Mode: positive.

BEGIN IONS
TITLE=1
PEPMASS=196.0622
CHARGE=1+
65.0395 5 C5H5+
92.0505 18 C6H6N+
120.0455 61 C7H6NO+
121.0294 100 C7H5O2+
122.0340 9
135.0444 4 C8H7O2+
END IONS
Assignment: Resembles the [M+H]+ spectrum of Methyl-N-phenylcarbamate (COC(=O)Nc1ccccc1, m/z 152.0706); the precursor differs by +CO2. So [M+H]+ of C9H9NO4. Most simply a carboxyl group added, position undetermined. The scaffold is a hypothesis. Retention time: 45 s.

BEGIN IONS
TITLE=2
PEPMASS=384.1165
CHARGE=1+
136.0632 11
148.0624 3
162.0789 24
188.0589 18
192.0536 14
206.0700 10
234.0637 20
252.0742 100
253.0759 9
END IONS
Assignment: [M+H]+, C14H17N5O8, O=C(O)CC(Nc1ncnc2c1ncn2C1OC(CO)C(O)C1O)C(=O)O, S-N6-succinyladenosine [level 2] Regioisomers cannot be ruled out by MS2. Compound class: Nucleosides, nucleotides, and analogues / Purine nucleosides. Retention time: 43 s.

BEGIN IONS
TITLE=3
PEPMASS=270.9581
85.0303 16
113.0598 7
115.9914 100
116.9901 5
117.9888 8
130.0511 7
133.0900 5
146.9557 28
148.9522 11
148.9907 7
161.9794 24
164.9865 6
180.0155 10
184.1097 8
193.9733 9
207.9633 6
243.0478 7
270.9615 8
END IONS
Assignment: No confident match or formula. Retention time: 42 s.

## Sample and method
Organism: Homo sapiens
Acquired on: maXis
Preparation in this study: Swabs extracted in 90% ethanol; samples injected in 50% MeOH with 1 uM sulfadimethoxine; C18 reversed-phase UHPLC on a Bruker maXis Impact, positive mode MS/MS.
Clinical group: pregnant
Material: urine
Method: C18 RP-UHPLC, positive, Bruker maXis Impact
Treatment: after probiotic supplement
Project: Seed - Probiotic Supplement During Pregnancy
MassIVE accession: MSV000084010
